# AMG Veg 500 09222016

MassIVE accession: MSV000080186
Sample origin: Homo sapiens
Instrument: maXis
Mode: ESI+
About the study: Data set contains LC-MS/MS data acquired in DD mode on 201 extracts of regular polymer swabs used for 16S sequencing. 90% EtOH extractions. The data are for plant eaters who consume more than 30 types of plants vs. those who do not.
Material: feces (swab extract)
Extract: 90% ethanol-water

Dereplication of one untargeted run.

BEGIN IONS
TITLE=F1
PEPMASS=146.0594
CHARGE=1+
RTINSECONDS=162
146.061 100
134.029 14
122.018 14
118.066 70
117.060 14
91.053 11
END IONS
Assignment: Ion formula C9H8NO+; adduct and structure open.
Assigned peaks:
m/z 146.061 precursor
m/z 118.066 C8H8N+ (loss of CO)
m/z 91.053 C7H7+ (loss of C2HNO)

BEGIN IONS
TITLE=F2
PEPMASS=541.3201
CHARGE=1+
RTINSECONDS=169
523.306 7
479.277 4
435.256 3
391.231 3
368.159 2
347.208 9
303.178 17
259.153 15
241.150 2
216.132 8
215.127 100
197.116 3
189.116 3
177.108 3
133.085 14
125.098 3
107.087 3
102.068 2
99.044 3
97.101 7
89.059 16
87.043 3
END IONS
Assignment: Ion C25H49O12+, likely [M+H]+ of C25H48O12; structure open.
Structure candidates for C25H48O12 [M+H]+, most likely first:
O=C(O)CCCCCCCC(=O)OCCOCCOCCOCCOCCOCCOCCOCCO (in silico), p=0.19
not listed, p=0.81
Assigned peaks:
m/z 303.178 C15H27O6+
m/z 259.153 C13H23O5+
m/z 215.127 C11H19O4+
m/z 133.085 C6H13O3+
m/z 97.101 C7H13+

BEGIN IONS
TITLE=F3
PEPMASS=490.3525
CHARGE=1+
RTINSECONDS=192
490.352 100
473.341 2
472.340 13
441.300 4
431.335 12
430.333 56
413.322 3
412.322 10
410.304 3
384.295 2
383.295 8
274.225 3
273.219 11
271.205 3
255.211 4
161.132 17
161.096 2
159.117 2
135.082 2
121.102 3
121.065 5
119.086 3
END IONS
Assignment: Ion formula C29H48NO5+; adduct and structure open. Class: Steroids and steroid derivatives.
Assigned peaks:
m/z 490.352 precursor
m/z 472.340 C29H46NO4+ (loss of H2O)
m/z 441.300 C28H41O4+ (loss of CH7NO)
m/z 430.333 C27H44NO3+ (loss of C2H4O2)
m/z 412.322 C27H42NO2+ (loss of C2H6O3)
m/z 410.304 C27H40NO2+ (loss of C2H8O3)
m/z 383.295 C26H39O2+
m/z 271.205 C19H27O+
m/z 255.211 C19H27+
m/z 161.132 C12H17+
m/z 121.102 C9H13+
m/z 121.065 C8H9O+
m/z 119.086 C9H11+

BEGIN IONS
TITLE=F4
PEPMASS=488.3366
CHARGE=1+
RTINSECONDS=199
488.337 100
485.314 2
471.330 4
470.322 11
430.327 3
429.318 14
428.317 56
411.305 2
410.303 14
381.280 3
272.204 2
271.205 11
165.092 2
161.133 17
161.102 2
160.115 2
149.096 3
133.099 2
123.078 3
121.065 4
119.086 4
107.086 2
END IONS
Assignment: Ion C29H46NO5+, likely [M+H]+ of C29H45NO5; structure open.
Assigned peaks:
m/z 488.337 precursor
m/z 428.317 C27H42NO3+ (loss of C2H4O2)
m/z 410.303 C27H40NO2+ (loss of C2H6O3)
m/z 381.280 C26H37O2+
m/z 271.205 C19H27O+
m/z 161.133 C12H17+
m/z 149.096 C10H13O+
m/z 121.065 C8H9O+
m/z 119.086 C9H11+

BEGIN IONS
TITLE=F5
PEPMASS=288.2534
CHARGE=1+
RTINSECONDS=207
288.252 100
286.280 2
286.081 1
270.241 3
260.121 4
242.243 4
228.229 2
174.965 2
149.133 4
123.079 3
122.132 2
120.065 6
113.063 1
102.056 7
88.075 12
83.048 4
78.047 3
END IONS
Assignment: Ion C16H34NO3+, likely [M+H]+ of C16H33NO3; structure open.
Assigned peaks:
m/z 288.252 precursor
m/z 149.133 C11H17+
m/z 120.065 C4H10NO3+
m/z 102.056 C4H8NO2+
m/z 88.075 C4H10NO+
m/z 78.047 C6H6+•

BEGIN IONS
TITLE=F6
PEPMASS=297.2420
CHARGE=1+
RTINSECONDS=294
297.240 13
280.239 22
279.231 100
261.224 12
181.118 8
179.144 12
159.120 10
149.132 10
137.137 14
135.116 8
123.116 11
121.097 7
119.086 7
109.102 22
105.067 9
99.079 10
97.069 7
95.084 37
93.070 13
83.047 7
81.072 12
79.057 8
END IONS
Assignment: Ion formula C18H33O3+; adduct and structure open.
Assigned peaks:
m/z 297.240 precursor
m/z 279.231 C18H31O2+ (loss of H2O)
m/z 179.144 C12H19O+
m/z 149.132 C11H17+
m/z 135.116 C10H15+
m/z 123.116 C9H15+
m/z 119.086 C9H11+
m/z 109.102 C8H13+
m/z 93.070 C7H9+

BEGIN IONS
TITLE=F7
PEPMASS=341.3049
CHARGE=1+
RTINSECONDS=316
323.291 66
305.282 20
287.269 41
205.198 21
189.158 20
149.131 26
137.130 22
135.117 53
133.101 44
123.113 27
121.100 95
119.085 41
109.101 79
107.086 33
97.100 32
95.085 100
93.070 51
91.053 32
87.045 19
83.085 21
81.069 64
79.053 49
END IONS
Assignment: Ion C21H41O3+, likely [M+H]+ of C21H40O3; structure open.
Structure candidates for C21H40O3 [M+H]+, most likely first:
henicosa-12,15-diene-1,2,4-triol, CCCCCC=CCC=CCCCCCCCC(O)CC(O)CO, p=0.27
henicosa-12,15-diene-1,2,3-triol, CCCCCC=CCC=CCCCCCCCCC(O)C(O)CO, p=0.05
not listed, p=0.68
Assigned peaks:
m/z 135.117 C10H15+
m/z 133.101 C10H13+
m/z 121.100 C9H13+
m/z 119.085 C9H11+
m/z 109.101 C8H13+
m/z 107.086 C8H11+
m/z 95.085 C7H11+
m/z 93.070 C7H9+
m/z 83.085 C6H11+
m/z 81.069 C6H9+
m/z 79.053 C6H7+

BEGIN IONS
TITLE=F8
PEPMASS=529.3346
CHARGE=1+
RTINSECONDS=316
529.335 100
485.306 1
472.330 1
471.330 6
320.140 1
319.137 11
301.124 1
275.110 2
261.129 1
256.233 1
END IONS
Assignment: Ion C26H50NaO9+, likely [M+Na]+ of C26H50O9; structure open.
Structure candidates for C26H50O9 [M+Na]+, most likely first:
CCCCCCCCCCCCCC(=O)OCCOCCOCCOCCOCCOCC(=O)O (in silico), p=0.21
not listed, p=0.79
Assigned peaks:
m/z 529.335 precursor
m/z 485.306 C24H46NaO8+ (loss of C2H4O)
m/z 301.124 C12H22NaO7+
m/z 275.110 C10H20NaO7+

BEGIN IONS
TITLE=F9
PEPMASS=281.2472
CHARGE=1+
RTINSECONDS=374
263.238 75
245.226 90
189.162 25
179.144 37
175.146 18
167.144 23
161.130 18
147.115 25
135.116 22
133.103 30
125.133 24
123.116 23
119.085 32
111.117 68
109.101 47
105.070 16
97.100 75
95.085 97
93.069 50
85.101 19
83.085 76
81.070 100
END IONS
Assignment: Ion formula C18H33O2+; adduct and structure open.
Assigned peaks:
m/z 245.226 C18H29+ (loss of 2 H2O)
m/z 179.144 C12H19O+
m/z 167.144 C11H19O+
m/z 125.133 C9H17+
m/z 123.116 C9H15+
m/z 119.085 C9H11+
m/z 111.117 C8H15+
m/z 109.101 C8H13+
m/z 105.070 C8H9+
m/z 95.085 C7H11+
m/z 93.069 C7H9+
m/z 85.101 C6H13+
m/z 83.085 C6H11+
m/z 81.070 C6H9+

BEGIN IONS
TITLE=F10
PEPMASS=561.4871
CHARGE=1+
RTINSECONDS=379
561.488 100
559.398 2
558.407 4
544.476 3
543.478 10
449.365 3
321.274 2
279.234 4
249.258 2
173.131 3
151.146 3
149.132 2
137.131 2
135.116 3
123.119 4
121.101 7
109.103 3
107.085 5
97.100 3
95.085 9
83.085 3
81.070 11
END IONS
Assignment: Ion formula C36H65O4+; adduct and structure open.
Assigned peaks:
m/z 561.488 precursor
m/z 543.478 C36H63O3+ (loss of H2O)
m/z 249.258 C18H33+
m/z 173.131 C13H17+
m/z 149.132 C11H17+
m/z 135.116 C10H15+
m/z 121.101 C9H13+
m/z 107.085 C8H11+
m/z 97.100 C7H13+
m/z 95.085 C7H11+
m/z 83.085 C6H11+
m/z 81.070 C6H9+

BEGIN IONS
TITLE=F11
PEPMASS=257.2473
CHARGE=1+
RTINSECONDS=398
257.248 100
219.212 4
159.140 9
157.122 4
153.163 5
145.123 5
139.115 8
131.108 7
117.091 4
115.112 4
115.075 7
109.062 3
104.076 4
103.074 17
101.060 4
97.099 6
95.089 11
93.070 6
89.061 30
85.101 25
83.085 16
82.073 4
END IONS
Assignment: Ion formula C16H33O2+; adduct and structure open.
Structure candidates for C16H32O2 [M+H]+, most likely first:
Methyl pentadecanoate, CCCCCCCCCCCCCCC(=O)OC, p=0.16
10,13-dimethyltetradecanoic acid, CC(C)CCC(C)CCCCCCCCC(=O)O, p=0.04
Ethyl myristate, CCCCCCCCCCCCCC(=O)OCC, p=0.04
not listed, p=0.76
Assigned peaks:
m/z 257.248 precursor
m/z 157.122 C9H17O2+
m/z 153.163 C11H21+
m/z 145.123 C8H17O2+
m/z 117.091 C6H13O2+
m/z 115.112 C7H15O+
m/z 115.075 C6H11O2+
m/z 101.060 C5H9O2+
m/z 93.070 C7H9+
m/z 85.101 C6H13+
m/z 83.085 C6H11+

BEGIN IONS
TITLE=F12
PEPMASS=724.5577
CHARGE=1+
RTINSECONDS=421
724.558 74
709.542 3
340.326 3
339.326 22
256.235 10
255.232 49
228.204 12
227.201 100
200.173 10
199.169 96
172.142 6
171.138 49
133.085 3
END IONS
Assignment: Ion C38H78NO11+, likely [M+NH4]+ of C38H74O11; structure open.
Structure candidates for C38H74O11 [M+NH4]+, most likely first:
CCCCCCCCCCCC(=O)OCCOCCOCCOCCOCCOCCOCCOCCOC(=O)CCCCCCCCC, p=0.48
CCCCCCCCCCCCCC(=O)OCCOCCOCCOCCOCCOCCOCCOCCOC(=O)CCCCCCC (in silico), p=0.06
not listed, p=0.46
Assigned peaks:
m/z 724.558 precursor
m/z 339.326 C22H43O2+
m/z 255.232 C16H31O2+
m/z 227.201 C14H27O2+
m/z 199.169 C12H23O2+
m/z 171.138 C10H19O2+

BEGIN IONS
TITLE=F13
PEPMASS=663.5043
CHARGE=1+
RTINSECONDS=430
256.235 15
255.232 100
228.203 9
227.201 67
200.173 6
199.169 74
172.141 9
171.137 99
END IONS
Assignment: Ion formula C36H71O10+; adduct and structure open. Another ion of the same compound would help confirm this.
Assigned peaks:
m/z 255.232 C16H31O2+
m/z 227.201 C14H27O2+
m/z 199.169 C12H23O2+
m/z 171.137 C10H19O2+

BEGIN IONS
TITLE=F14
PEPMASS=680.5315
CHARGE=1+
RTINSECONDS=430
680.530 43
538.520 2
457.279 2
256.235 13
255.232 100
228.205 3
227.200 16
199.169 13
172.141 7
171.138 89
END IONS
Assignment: Ion C36H74NO10+, likely [M+NH4]+ of C36H70O10; structure open.
Structure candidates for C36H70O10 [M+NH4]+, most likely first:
CCCCCCCCCCCCCC(=O)OCCOCCOCCOCCOCCOCCOCCOC(=O)CCCCCCC (in silico), p=0.20
not listed, p=0.80
Assigned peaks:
m/z 680.530 precursor
m/z 255.232 C16H31O2+
m/z 227.200 C14H27O2+
m/z 199.169 C12H23O2+
m/z 171.138 C10H19O2+

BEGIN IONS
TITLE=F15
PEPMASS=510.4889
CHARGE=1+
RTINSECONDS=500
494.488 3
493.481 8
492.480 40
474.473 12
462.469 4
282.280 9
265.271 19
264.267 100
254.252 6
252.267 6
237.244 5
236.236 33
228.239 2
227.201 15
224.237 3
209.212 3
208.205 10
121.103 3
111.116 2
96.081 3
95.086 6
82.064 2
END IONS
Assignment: ceramide; Cer 32:1;O2; C32H63NO3; [M+H]+.
Assigned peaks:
m/z 264.267 C18H34N+
m/z 236.236 C16H30N+
m/z 227.201 C14H27O2+
m/z 208.205 C14H26N+
m/z 95.086 C7H11+

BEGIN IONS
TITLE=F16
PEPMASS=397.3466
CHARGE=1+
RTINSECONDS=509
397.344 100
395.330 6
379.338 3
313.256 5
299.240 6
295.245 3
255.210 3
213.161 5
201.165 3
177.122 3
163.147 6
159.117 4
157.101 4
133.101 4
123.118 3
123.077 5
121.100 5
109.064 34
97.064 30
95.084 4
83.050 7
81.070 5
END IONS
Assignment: Ion formula C28H45O+; adduct and structure open. Class: Steroids and steroid derivatives.
Structure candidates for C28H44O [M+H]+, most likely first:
C=CC(C)CCCC(C)C1CCC2C3CCC4=CC(=O)CCC4(C)C3CCC12C, p=0.21
C=C(C)C(C)CCC(C)C1CCC2C3CCC4=CC(=O)CCC4(C)C3CCC12C, p=0.10
CC(C)=C(C)CCC(C)C1CCC2C3CCC4=CC(=O)CCC4(C)C3CCC12C, p=0.09
CC(C)C(C)C=CC(C)C1CCC2C3CCC4=CC(=O)CCC4(C)C3CCC12C, p=0.04
not listed, p=0.56
Assigned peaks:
m/z 397.344 precursor
m/z 255.210 C19H27+
m/z 159.117 C12H15+
m/z 157.101 C12H13+
m/z 133.101 C10H13+
m/z 121.100 C9H13+
m/z 109.064 C7H9O+
m/z 97.064 C6H9O+
m/z 83.050 C5H7O+
m/z 81.070 C6H9+

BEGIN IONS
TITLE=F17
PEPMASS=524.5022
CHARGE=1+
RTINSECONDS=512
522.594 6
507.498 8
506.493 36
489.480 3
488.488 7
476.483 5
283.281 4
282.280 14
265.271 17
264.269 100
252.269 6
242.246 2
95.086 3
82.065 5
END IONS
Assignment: Cer 18:1;O2/15:0, C33H65NO3, [M+H]+; ceramide by its class-specific fragments.
Assigned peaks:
m/z 506.493 C33H64NO2+ (loss of H2O)
m/z 476.483 C32H62NO+ (loss of CH4O2)
m/z 264.269 C18H34N+
m/z 252.269 C17H34N+
m/z 82.065 C5H8N+

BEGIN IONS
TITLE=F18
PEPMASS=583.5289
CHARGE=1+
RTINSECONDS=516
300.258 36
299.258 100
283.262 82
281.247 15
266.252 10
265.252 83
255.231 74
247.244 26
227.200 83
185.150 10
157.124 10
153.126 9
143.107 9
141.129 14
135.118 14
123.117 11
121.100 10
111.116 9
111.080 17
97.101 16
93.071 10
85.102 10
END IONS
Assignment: Ion C36H71O5+, likely [M+H]+ of C36H70O5; structure open.
Structure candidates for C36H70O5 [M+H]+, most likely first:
12-(12-hydroxyoctadecanoyloxy)octadecanoic acid, CCCCCCC(O)CCCCCCCCCCC(=O)OC(CCCCCC)CCCCCCCCCCC(=O)O, p=0.07
12-(7-hydroxyoctadecanoyloxy)octadecanoic acid, CCCCCCCCCCCC(O)CCCCCC(=O)OC(CCCCCC)CCCCCCCCCCC(=O)O, p=0.05
18-(18-hydroxyoctadecanoyloxy)octadecanoic acid, O=C(O)CCCCCCCCCCCCCCCCCOC(=O)CCCCCCCCCCCCCCCCCO, p=0.03
not listed, p=0.85
Assigned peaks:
m/z 299.258 C18H35O3+
m/z 283.262 C18H35O2+
m/z 281.247 C18H33O2+
m/z 265.252 C18H33O+
m/z 255.231 C16H31O2+
m/z 227.200 C14H27O2+
m/z 153.126 C10H17O+
m/z 143.107 C8H15O2+
m/z 135.118 C10H15+
m/z 123.117 C9H15+
m/z 111.116 C8H15+
m/z 111.080 C7H11O+
m/z 97.101 C7H13+
m/z 85.102 C6H13+

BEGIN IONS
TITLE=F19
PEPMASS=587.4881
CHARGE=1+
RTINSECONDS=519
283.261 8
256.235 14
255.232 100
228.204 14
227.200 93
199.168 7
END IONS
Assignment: Ion formula probably C34H67O7+.
Assigned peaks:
m/z 283.261 C18H35O2+
m/z 255.232 C16H31O2+
m/z 227.200 C14H27O2+
m/z 199.168 C12H23O2+

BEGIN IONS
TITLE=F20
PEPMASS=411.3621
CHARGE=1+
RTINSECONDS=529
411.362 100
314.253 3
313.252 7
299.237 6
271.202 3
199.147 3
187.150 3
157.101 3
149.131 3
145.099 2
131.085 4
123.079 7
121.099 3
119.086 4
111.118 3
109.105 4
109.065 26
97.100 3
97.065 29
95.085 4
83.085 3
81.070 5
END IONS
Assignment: Ion C29H47O+, likely [M+H]+ of C29H46O; structure open. Class: Steroids and steroid derivatives.
Structure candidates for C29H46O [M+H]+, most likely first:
Stigmasta-4,22-dien-3-one, CCC(C=CC(C)C1CCC2C3CCC4=CC(=O)CCC4(C)C3CCC12C)C(C)C, p=0.21
C=C(CCC(C)C1CCC2C3CCC4=CC(=O)CCC4(C)C3CCC12C)C(C)CC, p=0.03
not listed, p=0.76
Assigned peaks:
m/z 411.362 precursor
m/z 313.252 C22H33O+ (loss of C7H14)
m/z 299.237 C21H31O+
m/z 199.147 C15H19+
m/z 157.101 C12H13+
m/z 131.085 C10H11+
m/z 123.079 C8H11O+
m/z 109.065 C7H9O+
m/z 97.065 C6H9O+
m/z 95.085 C7H11+
m/z 83.085 C6H11+
m/z 81.070 C6H9+

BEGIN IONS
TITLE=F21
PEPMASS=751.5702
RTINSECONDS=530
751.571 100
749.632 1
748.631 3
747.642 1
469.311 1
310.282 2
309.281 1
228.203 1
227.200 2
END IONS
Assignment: No annotation.

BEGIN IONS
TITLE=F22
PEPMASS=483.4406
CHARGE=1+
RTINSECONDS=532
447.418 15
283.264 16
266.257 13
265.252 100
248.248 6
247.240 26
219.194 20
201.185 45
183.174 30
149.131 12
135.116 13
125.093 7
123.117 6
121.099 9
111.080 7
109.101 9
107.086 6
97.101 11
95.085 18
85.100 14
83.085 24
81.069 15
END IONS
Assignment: Ion C30H59O4+, likely [M+H]+ of C30H58O4; structure open. Class: Fatty Acyls.
Structure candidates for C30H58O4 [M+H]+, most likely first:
10-dodecanoyloxyoctadecanoic acid, CCCCCCCCCCCC(=O)OC(CCCCCCCC)CCCCCCCCC(=O)O, p=0.16
12-dodecanoyloxyoctadecanoic acid, CCCCCCCCCCCC(=O)OC(CCCCCC)CCCCCCCCCCC(=O)O, p=0.08
11-dodecanoyloxyoctadecanoic acid, CCCCCCCCCCCC(=O)OC(CCCCCCC)CCCCCCCCCC(=O)O, p=0.04
FAHFA 30:0, CCCCCCCCCCCC(=O)OC(CCCCCCCCC)CCCCCCCC(=O)O, p=0.04
13-dodecanoyloxyoctadecanoic acid, CCCCCCCCCCCC(=O)OC(CCCCC)CCCCCCCCCCCC(=O)O, p=0.03
not listed, p=0.65
Assigned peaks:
m/z 447.418 C30H55O2+ (loss of 2 H2O)
m/z 265.252 C18H33O+
m/z 219.194 C12H27O3+
m/z 201.185 C12H25O2+
m/z 183.174 C12H23O+
m/z 149.131 C11H17+
m/z 135.116 C10H15+
m/z 123.117 C9H15+
m/z 111.080 C7H11O+
m/z 109.101 C8H13+
m/z 107.086 C8H11+
m/z 97.101 C7H13+
m/z 95.085 C7H11+
m/z 83.085 C6H11+
